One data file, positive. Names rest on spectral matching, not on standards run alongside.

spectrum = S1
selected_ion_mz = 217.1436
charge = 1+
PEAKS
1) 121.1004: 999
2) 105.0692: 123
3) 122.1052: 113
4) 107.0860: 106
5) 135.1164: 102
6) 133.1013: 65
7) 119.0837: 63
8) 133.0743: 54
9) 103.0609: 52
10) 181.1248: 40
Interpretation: Likely formula C11H20O4 ([M+H]+, ion C11H21O4+). (p = 0.95). RT = 2.6 min.
Fragment ions: 135.1164 C10H15+ loss of CH6O4; 133.1013 C10H13+ loss of CH8O4; 121.1004 C9H13+ loss of C2H8O4; 107.0860 C8H11+; 105.0692 C8H9+

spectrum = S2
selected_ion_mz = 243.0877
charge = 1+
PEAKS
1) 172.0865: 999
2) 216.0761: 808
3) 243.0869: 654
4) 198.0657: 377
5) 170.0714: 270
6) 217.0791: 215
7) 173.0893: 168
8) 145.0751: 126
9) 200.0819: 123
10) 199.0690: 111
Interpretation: lumichrome, C12H10N4O2, [M+H]+, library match (level 2). SMILES Cc1cc2nc3[nH]c(=O)[nH]c(=O)c3nc2cc1C. Class: Organoheterocyclic compounds / Pteridines and derivatives. RT = 3.3 min.
Fragment ions: 243.0869 C12H11N4O2+ precursor; 216.0761 C11H10N3O2+ loss of HCN; 200.0819 C11H10N3O+ loss of HNCO; 198.0657 C11H8N3O+ loss of CH3NO; 172.0865 C10H10N3+ loss of C2HNO2; 170.0714 C10H8N3+ loss of C2H3NO2; 145.0751 C9H9N2+ loss of C3H2N2O2

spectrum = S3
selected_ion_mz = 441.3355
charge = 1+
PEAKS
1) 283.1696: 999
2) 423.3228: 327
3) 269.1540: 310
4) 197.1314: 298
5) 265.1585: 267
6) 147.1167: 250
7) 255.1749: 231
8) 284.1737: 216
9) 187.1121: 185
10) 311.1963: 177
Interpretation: Ion formula C29H45O3+; adduct and structure open. (p = 0.99). RT = 4.7 min.
Fragment ions: 283.1696 C19H23O2+; 269.1540 C18H21O2+; 255.1749 C18H23O+; 197.1314 C15H17+; 187.1121 C13H15O+; 147.1167 C11H15+

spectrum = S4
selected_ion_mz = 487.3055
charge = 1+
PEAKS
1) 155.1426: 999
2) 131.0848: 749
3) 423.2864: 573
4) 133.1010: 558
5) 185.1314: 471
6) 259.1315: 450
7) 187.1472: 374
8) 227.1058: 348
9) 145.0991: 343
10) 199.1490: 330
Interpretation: Ion formula C29H43O6+; adduct and structure open. (p = 0.97). RT = 4.8 min.
Fragment ions: 259.1315 C16H19O3+; 227.1058 C15H15O2+; 187.1472 C14H19+; 185.1314 C14H17+; 155.1426 C10H19O+; 133.1010 C10H13+; 131.0848 C10H11+

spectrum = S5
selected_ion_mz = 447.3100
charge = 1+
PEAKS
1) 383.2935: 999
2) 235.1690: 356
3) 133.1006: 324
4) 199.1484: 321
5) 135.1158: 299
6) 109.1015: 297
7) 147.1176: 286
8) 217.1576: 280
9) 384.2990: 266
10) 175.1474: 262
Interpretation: Ion formula C27H43O5+; adduct and structure open. (p = 0.96). RT = 5.1 min.
Fragment ions: 383.2935 C26H39O2+ loss of CH2O2 + H2O; 235.1690 C15H23O2+; 217.1576 C15H21O+; 199.1484 C15H19+; 175.1474 C13H19+; 147.1176 C11H15+; 135.1158 C10H15+; 133.1006 C10H13+; 109.1015 C8H13+

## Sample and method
Source: Atta texana
Mass spectrometer: maXis
Study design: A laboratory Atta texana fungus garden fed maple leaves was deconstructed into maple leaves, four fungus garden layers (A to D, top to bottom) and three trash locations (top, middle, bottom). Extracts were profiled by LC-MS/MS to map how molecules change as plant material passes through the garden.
Sample metadata: setting: fungus garden layer B; material: fungus garden; extract: dichloromethane-methanol (2:1); method: C18 reversed phase LC, maXis Q-TOF, ESI positive
Data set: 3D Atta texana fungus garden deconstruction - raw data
